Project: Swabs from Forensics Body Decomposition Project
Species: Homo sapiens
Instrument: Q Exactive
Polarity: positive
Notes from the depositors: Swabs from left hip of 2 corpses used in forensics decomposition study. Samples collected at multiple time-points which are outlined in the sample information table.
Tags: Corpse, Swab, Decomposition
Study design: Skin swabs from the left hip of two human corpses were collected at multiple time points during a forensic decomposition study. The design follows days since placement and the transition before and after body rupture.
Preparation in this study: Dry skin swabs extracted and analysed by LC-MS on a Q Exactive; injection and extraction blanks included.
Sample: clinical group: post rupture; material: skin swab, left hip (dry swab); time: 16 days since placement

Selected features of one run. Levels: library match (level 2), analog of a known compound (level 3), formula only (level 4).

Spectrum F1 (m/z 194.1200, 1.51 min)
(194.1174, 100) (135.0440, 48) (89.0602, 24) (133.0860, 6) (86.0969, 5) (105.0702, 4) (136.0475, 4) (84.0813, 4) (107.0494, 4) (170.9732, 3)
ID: Composition C11H16NO2+; not identified further.
Peak formulas, by exact mass: m/z 84.0813 C5H10N+; m/z 86.0969 C5H12N+; m/z 105.0702 C8H9+ (C3H7NO2 lost); m/z 107.0494 C7H7O+ (C4H9NO lost); m/z 135.0440 C8H7O2+ (C3H9N lost); m/z 194.1174 C11H16NO2+ (precursor)

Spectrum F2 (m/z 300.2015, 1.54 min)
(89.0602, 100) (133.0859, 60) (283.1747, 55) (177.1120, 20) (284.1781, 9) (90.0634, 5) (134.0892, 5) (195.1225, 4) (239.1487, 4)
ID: C12H26O7, seen as [M+NH4]+; assigned to Hexaethylene glycol, OCCOCCOCCOCCOCCOCCO.
Peak formulas, by exact mass: m/z 89.0602 C4H9O2+ (piece *CCOCCO); m/z 195.1225 C8H19O5+ (piece *OCCOCCOCCOCCO); m/z 283.1747 C12H27O7+ (NH3 lost)
Candidates for C12H26O7 [M+NH4]+, with the chance of each: 0.94 Hexaethylene glycol, OCCOCCOCCOCCOCCOCCO; 0.06 not listed

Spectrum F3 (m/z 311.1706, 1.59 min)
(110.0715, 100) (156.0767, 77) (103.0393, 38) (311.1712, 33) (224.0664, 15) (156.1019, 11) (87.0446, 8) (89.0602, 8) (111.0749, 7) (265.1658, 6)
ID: C14H23N4O4+; most likely C14H22N4O4 as [M+H]+. No structure assigned.
Peak formulas, by exact mass: m/z 87.0446 C4H7O2+; m/z 103.0393 C4H7O3+; m/z 110.0715 C5H8N3+; m/z 156.0767 C6H10N3O2+; m/z 156.1019 C8H14NO2+; m/z 224.0664 C9H10N3O4+ (C5H13N lost); m/z 265.1658 C13H21N4O2+ (CH2O2 lost); m/z 311.1712 C14H23N4O4+ (precursor)
Candidates for C14H22N4O4 [M+H]+, with the chance of each: 0.05 CC(C)CCNC(=O)CC(=O)NC(Cc1cnc[nH]1)C(=O)O (in silico); 0.05 CCCCCNC(=O)CC(=O)NC(Cc1cnc[nH]1)C(=O)O (in silico); 0.90 not listed

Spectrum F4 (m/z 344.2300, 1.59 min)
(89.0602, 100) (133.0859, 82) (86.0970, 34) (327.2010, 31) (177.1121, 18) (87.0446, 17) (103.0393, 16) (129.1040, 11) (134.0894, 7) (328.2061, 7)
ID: Composition C14H34NO8+; not identified further. Likely class: Organooxygen compounds.
Peak formulas, by exact mass: m/z 87.0446 C4H7O2+; m/z 89.0602 C4H9O2+; m/z 103.0393 C4H7O3+; m/z 177.1121 C8H17O4+; m/z 327.2010 C14H31O8+ (NH3 lost)

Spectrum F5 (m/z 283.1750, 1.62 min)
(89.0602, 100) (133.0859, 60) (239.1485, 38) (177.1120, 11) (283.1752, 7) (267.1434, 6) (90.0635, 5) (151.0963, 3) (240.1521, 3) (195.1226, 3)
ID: C12H26O7, seen as [M+H]+. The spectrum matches Hexaethylene glycol, OCCOCCOCCOCCOCCOCCO (MSI level 2).
Peak formulas, by exact mass: m/z 89.0602 C4H9O2+ (piece *CCOCCO); m/z 151.0963 C6H15O4+ (piece *OCCOCCOCCO); m/z 177.1120 C8H17O4+ (piece *CCOCCOCCOCCO); m/z 195.1226 C8H19O5+ (piece *OCCOCCOCCOCCO); m/z 239.1485 C10H23O6+ (C2H4O lost); m/z 283.1752 C12H27O7+ (precursor)

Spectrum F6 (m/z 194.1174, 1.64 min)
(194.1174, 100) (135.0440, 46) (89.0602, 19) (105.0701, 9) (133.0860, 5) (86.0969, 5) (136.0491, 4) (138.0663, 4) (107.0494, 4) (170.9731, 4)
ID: Composition C11H16NO2+; not identified further.
Peak formulas, by exact mass: m/z 86.0969 C5H12N+; m/z 105.0701 C8H9+ (C3H7NO2 lost); m/z 107.0494 C7H7O+ (C4H9NO lost); m/z 135.0440 C8H7O2+ (C3H9N lost); m/z 194.1174 C11H16NO2+ (precursor)

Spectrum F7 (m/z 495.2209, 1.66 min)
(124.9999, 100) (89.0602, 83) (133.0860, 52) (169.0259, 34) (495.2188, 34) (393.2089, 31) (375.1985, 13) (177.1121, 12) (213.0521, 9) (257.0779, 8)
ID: C18H40O13P+; most likely C18H39O13P as [M+H]+. No structure assigned. Likely class: Organic phosphoric acids and derivatives.
Peak formulas, by exact mass: m/z 89.0602 C4H9O2+; m/z 124.9999 C2H6O4P+; m/z 169.0259 C4H10O5P+; m/z 177.1121 C8H17O4+; m/z 213.0521 C6H14O6P+; m/z 257.0779 C8H18O7P+; m/z 495.2188 C18H40O13P+ (precursor)
Candidates for C18H39O13P [M+H]+, with the chance of each: 0.19 O=P(O)(O)OCCOCCOCCOCCOCCOCCOCCOCCOCCO (in silico); 0.05 tris[2-[2-(2-hydroxyethoxy)ethoxy]ethyl] phosphate, O=P(OCCOCCOCCO)(OCCOCCOCCO)OCCOCCOCCO; 0.76 not listed

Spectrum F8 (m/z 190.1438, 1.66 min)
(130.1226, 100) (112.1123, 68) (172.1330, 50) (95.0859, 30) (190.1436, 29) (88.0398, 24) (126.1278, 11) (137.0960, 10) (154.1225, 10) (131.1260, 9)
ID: C9H20NO3+; most likely C9H19NO3 as [M+H]+. No structure assigned. Likely class: Carboxylic acids and derivatives.
Peak formulas, by exact mass: m/z 88.0398 C3H6NO2+; m/z 95.0859 C7H11+ (C2H9NO3 lost); m/z 112.1123 C7H14N+ (C2H6O3 lost); m/z 126.1278 C8H16N+ (CH2O2 + H2O lost); m/z 130.1226 C7H16NO+ (C2H4O2 lost); m/z 137.0960 C9H13O+ (2 H2O + NH3 lost); m/z 154.1225 C9H16NO+ (2 H2O lost); m/z 172.1330 C9H18NO2+ (H2O lost); m/z 190.1436 C9H20NO3+ (precursor)
Candidates for C9H19NO3 [M+H]+, with the chance of each: 0.13 CCCCCC(O)C(N)CC(=O)O (in silico); 0.87 not listed

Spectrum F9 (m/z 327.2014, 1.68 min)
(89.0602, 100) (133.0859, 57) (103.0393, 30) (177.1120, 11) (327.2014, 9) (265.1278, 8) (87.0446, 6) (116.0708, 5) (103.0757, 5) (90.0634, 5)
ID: C14H30O8, seen as [M+H]+; assigned to heptaethylene glycol, OCCOCCOCCOCCOCCOCCOCCO. Likely class: Organooxygen compounds.
Peak formulas, by exact mass: m/z 87.0446 C4H7O2+; m/z 89.0602 C4H9O2+ (piece *CCOCCO); m/z 103.0393 C4H7O3+; m/z 103.0757 C5H11O2+; m/z 177.1120 C8H17O4+ (piece *CCOCCOCCOCCO); m/z 265.1278 C11H21O7+ (C3H10O lost); m/z 327.2014 C14H31O8+ (precursor)
Candidates for C14H30O8 [M+H]+, with the chance of each: 0.94 heptaethylene glycol, OCCOCCOCCOCCOCCOCCOCCO; 0.06 not listed

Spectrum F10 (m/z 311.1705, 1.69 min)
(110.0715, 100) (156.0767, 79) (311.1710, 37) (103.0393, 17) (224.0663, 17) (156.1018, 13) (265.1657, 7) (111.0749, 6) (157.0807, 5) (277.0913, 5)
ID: Level 3: related to the [M+H]+ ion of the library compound, CCCCC(=O)NC(Cc1c[nH]cn1)C(=O)O, with +C3H5NO (+71.0371 Da). 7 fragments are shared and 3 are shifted. That gives C14H22N4O4 ([M+H]+). The link is tentative.
Peak formulas, by exact mass: m/z 110.0715 C5H8N3+; m/z 156.0767 C6H10N3O2+; m/z 156.1018 C8H14NO2+; m/z 265.1657 C13H21N4O2+ (CH2O2 lost); m/z 311.1710 C14H23N4O4+ (precursor)

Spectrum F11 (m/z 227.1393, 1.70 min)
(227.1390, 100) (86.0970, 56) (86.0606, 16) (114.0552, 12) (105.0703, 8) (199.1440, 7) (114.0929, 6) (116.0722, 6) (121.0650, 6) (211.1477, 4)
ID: C11H19N2O3+; most likely C11H18N2O3 as [M+H]+. No structure assigned. Likely class: Carboxylic acids and derivatives.
Peak formulas, by exact mass: m/z 86.0606 C4H8NO+; m/z 86.0970 C5H12N+; m/z 105.0703 C8H9+; m/z 114.0552 C5H8NO2+; m/z 121.0650 C8H9O+; m/z 199.1440 C10H19N2O2+ (CO lost); m/z 227.1390 C11H19N2O3+ (precursor)
Candidates for C11H18N2O3 [M+H]+, with the chance of each: 0.25 CC(C)CC1NC(=O)C2C(O)CCN2C1=O; 0.15 cyclo(L-Leu-L-4-Hyp), CC(C)CC1NC(=O)C2CC(O)CN2C1=O; 0.06 CCC(C)C1NC(=O)C2CC(O)CN2C1=O; 0.05 CCC(C)C1NC(=O)C2C(O)CCN2C1=O; 0.05 CC(C)CC1N=C(O)C2CCC(O)N2C1=O; 0.44 not listed

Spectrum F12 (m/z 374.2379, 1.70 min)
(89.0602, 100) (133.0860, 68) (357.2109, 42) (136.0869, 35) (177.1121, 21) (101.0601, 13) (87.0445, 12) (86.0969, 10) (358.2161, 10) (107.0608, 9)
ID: C15H36NO9+; most likely C15H32O9 as [M+NH4]+. No structure assigned.
Peak formulas, by exact mass: m/z 87.0445 C4H7O2+; m/z 89.0602 C4H9O2+; m/z 101.0601 C5H9O2+; m/z 177.1121 C8H17O4+; m/z 357.2109 C15H33O9+ (NH3 lost)
Candidates for C15H32O9 [M+NH4]+, with the chance of each: 0.30 OCCOCCOCCOCCOCCOCCOCC(O)CO; 0.70 not listed

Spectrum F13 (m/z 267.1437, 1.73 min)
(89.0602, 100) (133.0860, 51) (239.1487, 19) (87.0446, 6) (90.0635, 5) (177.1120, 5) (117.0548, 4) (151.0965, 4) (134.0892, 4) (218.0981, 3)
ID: C11H23O7+; most likely C11H22O7 as [M+H]+. No structure assigned.
Peak formulas, by exact mass: m/z 87.0446 C4H7O2+; m/z 89.0602 C4H9O2+; m/z 117.0548 C5H9O3+; m/z 151.0965 C6H15O4+; m/z 177.1120 C8H17O4+ (C3H6O3 lost); m/z 239.1487 C10H23O6+ (CO lost)
Candidates for C11H22O7 [M+H]+, with the chance of each: 0.11 O=COCCOCCOCCOCCOCCO (in silico); 0.89 not listed

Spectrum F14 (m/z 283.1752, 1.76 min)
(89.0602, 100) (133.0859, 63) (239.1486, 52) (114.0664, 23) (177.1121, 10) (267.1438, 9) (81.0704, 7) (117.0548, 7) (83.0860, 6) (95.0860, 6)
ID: Tentative: Hexaethylene glycol (C12H26O7, [M+H]+), OCCOCCOCCOCCOCCOCCO, or a close isomer.
Peak formulas, by exact mass: m/z 89.0602 C4H9O2+; m/z 177.1121 C8H17O4+; m/z 239.1486 C10H23O6+ (C2H4O lost)

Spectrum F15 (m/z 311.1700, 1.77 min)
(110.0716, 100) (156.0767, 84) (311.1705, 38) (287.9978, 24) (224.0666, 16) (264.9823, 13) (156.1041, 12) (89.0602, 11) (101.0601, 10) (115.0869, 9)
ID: C14H23N4O4+; most likely C14H22N4O4 as [M+H]+. No structure assigned.
Peak formulas, by exact mass: m/z 101.0601 C5H9O2+; m/z 110.0716 C5H8N3+; m/z 115.0869 C5H11N2O+; m/z 156.0767 C6H10N3O2+; m/z 224.0666 C9H10N3O4+ (C5H13N lost); m/z 311.1705 C14H23N4O4+ (precursor)
Candidates for C14H22N4O4 [M+H]+, with the chance of each: 0.05 CC(C)CCNC(=O)CC(=O)NC(Cc1cnc[nH]1)C(=O)O (in silico); 0.05 CCCCCNC(=O)CC(=O)NC(Cc1cnc[nH]1)C(=O)O (in silico); 0.90 not listed

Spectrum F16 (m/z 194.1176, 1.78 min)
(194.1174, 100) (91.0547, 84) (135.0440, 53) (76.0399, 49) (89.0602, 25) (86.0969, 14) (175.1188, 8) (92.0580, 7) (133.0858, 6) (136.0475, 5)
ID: Composition C11H16NO2+; not identified further.
Peak formulas, by exact mass: m/z 76.0399 C2H6NO2+; m/z 86.0969 C5H12N+; m/z 91.0547 C7H7+; m/z 135.0440 C8H7O2+ (C3H9N lost); m/z 194.1174 C11H16NO2+ (precursor)

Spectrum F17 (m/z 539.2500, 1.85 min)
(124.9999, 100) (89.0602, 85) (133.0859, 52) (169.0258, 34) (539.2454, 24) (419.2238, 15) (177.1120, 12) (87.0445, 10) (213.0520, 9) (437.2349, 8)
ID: C20H44O14P+; most likely C20H43O14P as [M+H]+. No structure assigned. Likely class: Organic phosphoric acids and derivatives.
Peak formulas, by exact mass: m/z 87.0445 C4H7O2+; m/z 89.0602 C4H9O2+; m/z 124.9999 C2H6O4P+; m/z 169.0258 C4H10O5P+; m/z 177.1120 C8H17O4+; m/z 213.0520 C6H14O6P+; m/z 539.2454 C20H44O14P+ (precursor)
Candidates for C20H43O14P [M+H]+, with the chance of each: 0.09 O=P(O)(O)OCCOCCOCCOCCOCCOCCOCCOCCOCCOCCO (in silico); 0.08 O=P(O)(OCCOCCOCCOCCOCCO)OCCOCCOCCOCCOCCO (in silico); 0.83 not listed

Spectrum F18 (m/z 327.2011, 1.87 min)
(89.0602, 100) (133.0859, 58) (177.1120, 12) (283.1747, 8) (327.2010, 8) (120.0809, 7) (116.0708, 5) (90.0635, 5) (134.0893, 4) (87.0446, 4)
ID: C14H30O8, seen as [M+H]+; assigned to heptaethylene glycol, OCCOCCOCCOCCOCCOCCOCCO. Likely class: Organooxygen compounds.
Peak formulas, by exact mass: m/z 89.0602 C4H9O2+ (piece *CCOCCO); m/z 177.1120 C8H17O4+ (piece *CCOCCOCCOCCO); m/z 283.1747 C12H27O7+ (C2H4O lost); m/z 327.2010 C14H31O8+ (precursor)
Candidates for C14H30O8 [M+H]+, with the chance of each: 0.96 heptaethylene glycol, OCCOCCOCCOCCOCCOCCOCCO; 0.04 not listed

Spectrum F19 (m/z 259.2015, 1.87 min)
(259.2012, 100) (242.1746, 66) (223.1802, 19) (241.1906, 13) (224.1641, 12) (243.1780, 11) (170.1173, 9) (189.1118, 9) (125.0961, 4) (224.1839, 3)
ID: C13H27N2O3+; most likely C13H26N2O3 as [M+H]+. No structure assigned.
Peak formulas, by exact mass: m/z 125.0961 C8H13O+; m/z 170.1173 C9H16NO2+ (C4H11NO lost); m/z 223.1802 C13H23N2O+ (2 H2O lost); m/z 224.1641 C13H22NO2+ (H2O + NH3 lost); m/z 241.1906 C13H25N2O2+ (H2O lost); m/z 242.1746 C13H24NO3+ (NH3 lost); m/z 259.2012 C13H27N2O3+ (precursor)
Candidates for C13H26N2O3 [M+H]+, with the chance of each: 0.18 NCCCCNC(=O)CCCCCCCC(=O)O (in silico); 0.82 not listed

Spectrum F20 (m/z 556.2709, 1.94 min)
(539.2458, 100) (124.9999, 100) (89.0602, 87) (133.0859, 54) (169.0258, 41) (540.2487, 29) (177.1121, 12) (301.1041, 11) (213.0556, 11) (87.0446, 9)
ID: C20H47NO14P+; most likely C20H43O14P as [M+NH4]+. No structure assigned.
Peak formulas, by exact mass: m/z 87.0446 C4H7O2+; m/z 89.0602 C4H9O2+; m/z 124.9999 C2H6O4P+; m/z 169.0258 C4H10O5P+; m/z 177.1121 C8H17O4+; m/z 213.0556 C13H9O3+; m/z 301.1041 C10H22O8P+; m/z 539.2458 C20H44O14P+ (NH3 lost)
Candidates for C20H43O14P [M+NH4]+, with the chance of each: 0.14 O=P(O)(O)OCCOCCOCCOCCOCCOCCOCCOCCOCCOCCO (in silico); 0.05 O=P(O)(OCCOCCOCCOCCOCCO)OCCOCCOCCOCCOCCO (in silico); 0.81 not listed

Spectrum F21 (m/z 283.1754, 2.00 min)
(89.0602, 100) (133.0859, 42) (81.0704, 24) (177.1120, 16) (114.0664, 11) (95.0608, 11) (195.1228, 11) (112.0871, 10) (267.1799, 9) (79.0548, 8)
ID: C12H26O7, [M+H]+: Hexaethylene glycol or an isomer (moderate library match). OCCOCCOCCOCCOCCOCCO.
Peak formulas, by exact mass: m/z 89.0602 C4H9O2+; m/z 177.1120 C8H17O4+; m/z 195.1228 C8H19O5+ (C4H8O2 lost)

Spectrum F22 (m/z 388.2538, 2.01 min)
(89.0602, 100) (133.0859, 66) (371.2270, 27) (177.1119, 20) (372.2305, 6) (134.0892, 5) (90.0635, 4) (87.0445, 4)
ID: C16H34O9, seen as [M+NH4]+; assigned to Octaethylene glycol, OCCOCCOCCOCCOCCOCCOCCOCCO. Likely class: Organooxygen compounds.
Peak formulas, by exact mass: m/z 89.0602 C4H9O2+ (piece *CCOCCO); m/z 177.1119 C8H17O4+ (piece *CCOCCOCCOCCO); m/z 371.2270 C16H35O9+ (NH3 lost)
Candidates for C16H34O9 [M+NH4]+, with the chance of each: 0.91 Octaethylene glycol, OCCOCCOCCOCCOCCOCCOCCOCCO; 0.09 not listed

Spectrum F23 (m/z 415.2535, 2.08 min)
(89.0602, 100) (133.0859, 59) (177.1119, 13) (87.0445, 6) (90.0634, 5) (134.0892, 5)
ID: Formula C18H38O10, ion [M+H]+. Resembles Nonaethylene glycol (OCCOCCOCCOCCOCCOCCOCCOCCOCCO) but not peak for peak; possibly an isomer.
Peak formulas, by exact mass: m/z 87.0445 C4H7O2+; m/z 89.0602 C4H9O2+; m/z 177.1119 C8H17O4+

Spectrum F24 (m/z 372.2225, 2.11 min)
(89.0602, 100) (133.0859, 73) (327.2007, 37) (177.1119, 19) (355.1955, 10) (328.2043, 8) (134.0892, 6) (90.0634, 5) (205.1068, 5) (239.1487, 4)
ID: C15H34NO9+; most likely C15H30O9 as [M+NH4]+. No structure assigned.
Peak formulas, by exact mass: m/z 89.0602 C4H9O2+; m/z 177.1119 C8H17O4+; m/z 239.1487 C10H23O6+; m/z 327.2007 C14H31O8+ (CH3NO lost); m/z 355.1955 C15H31O9+ (NH3 lost)
Candidates for C15H30O9 [M+NH4]+, with the chance of each: 0.43 O=C(O)CCOCCOCCOCCOCCOCCOCCO; 0.09 COC(=O)COCCOCCOCCOCCOCCOCCO; 0.48 not listed

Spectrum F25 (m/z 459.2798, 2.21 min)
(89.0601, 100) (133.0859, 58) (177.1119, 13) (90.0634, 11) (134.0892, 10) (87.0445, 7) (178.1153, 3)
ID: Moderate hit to decaethylene glycol, OCCOCCOCCOCCOCCOCCOCCOCCOCCOCCO; C20H42O11 as [M+H]+. The formula is firmer than the structure.
Peak formulas, by exact mass: m/z 87.0445 C4H7O2+; m/z 89.0601 C4H9O2+; m/z 177.1119 C8H17O4+

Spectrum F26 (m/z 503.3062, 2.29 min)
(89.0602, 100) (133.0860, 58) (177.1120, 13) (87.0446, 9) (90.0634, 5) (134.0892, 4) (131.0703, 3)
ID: C22H46O12, seen as [M+H]+. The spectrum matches undecaethylene glycol, OCCOCCOCCOCCOCCOCCOCCOCCOCCOCCOCCO (MSI level 2). Stereochemistry is not determined.
Peak formulas, by exact mass: m/z 87.0446 C4H7O2+; m/z 89.0602 C4H9O2+ (piece *CCOCCO); m/z 131.0703 C6H11O3+; m/z 177.1120 C8H17O4+ (piece *CCOCCOCCOCCO)

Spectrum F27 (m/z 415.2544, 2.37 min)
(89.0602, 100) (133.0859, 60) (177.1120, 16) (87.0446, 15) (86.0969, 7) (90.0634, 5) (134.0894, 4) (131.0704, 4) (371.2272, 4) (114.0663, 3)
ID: Formula C18H38O10, ion [M+H]+. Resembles Nonaethylene glycol (C(COCCOCCOCCOCCOCCOCCOCCO)OCCO) but not peak for peak; possibly an isomer.
Peak formulas, by exact mass: m/z 87.0446 C4H7O2+; m/z 89.0602 C4H9O2+; m/z 131.0704 C6H11O3+; m/z 177.1120 C8H17O4+; m/z 371.2272 C16H35O9+ (C2H4O lost)

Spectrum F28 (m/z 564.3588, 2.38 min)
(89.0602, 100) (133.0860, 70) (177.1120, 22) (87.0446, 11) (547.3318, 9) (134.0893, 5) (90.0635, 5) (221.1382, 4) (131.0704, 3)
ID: dodecaethylene glycol, C24H50O13, [M+NH4]+, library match (level 2). SMILES OCCOCCOCCOCCOCCOCCOCCOCCOCCOCCOCCOCCO Isomers are not excluded.
Peak formulas, by exact mass: m/z 87.0446 C4H7O2+; m/z 89.0602 C4H9O2+ (piece *CCOCCO); m/z 131.0704 C6H11O3+; m/z 177.1120 C8H17O4+ (piece *CCOCCOCCOCCO); m/z 221.1382 C10H21O5+ (piece *CCOCCOCCOCCOCCO); m/z 547.3318 C24H51O13+ (NH3 lost)

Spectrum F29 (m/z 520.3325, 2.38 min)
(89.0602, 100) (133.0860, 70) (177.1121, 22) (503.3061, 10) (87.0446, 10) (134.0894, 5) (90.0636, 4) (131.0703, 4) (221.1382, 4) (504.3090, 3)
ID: C22H46O12, seen as [M+NH4]+. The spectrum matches undecaethylene glycol, OCCOCCOCCOCCOCCOCCOCCOCCOCCOCCOCCO (MSI level 2).
Peak formulas, by exact mass: m/z 87.0446 C4H7O2+; m/z 89.0602 C4H9O2+ (piece *CCOCCO); m/z 131.0703 C6H11O3+; m/z 177.1121 C8H17O4+ (piece *CCOCCOCCOCCO); m/z 221.1382 C10H21O5+ (piece *CCOCCOCCOCCOCCO); m/z 503.3061 C22H47O12+ (NH3 lost)

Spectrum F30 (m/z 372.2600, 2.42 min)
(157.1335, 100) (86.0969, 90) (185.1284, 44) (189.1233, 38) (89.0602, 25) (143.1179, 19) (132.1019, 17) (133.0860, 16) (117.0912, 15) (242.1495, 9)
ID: C17H34N5O4+; most likely C17H33N5O4 as [M+H]+. No structure assigned.
Peak formulas, by exact mass: m/z 86.0969 C5H12N+; m/z 117.0912 C6H13O2+; m/z 132.1019 C6H14NO2+; m/z 143.1179 C7H15N2O+; m/z 157.1335 C8H17N2O+; m/z 185.1284 C9H17N2O2+; m/z 189.1233 C8H17N2O3+; m/z 242.1495 C11H20N3O3+
Candidates for C17H33N5O4 [M+H]+, with the chance of each: 0.11 CCC(C)C(NC(=O)C(C)NC(=O)C(NC(=O)C(C)N)C(C)C)C(N)=O (in silico); 0.03 CCC(C)C(NC(=O)CNC(=O)C(CCCCN(C)C)NC=O)C(N)=O (in silico); 0.86 not listed
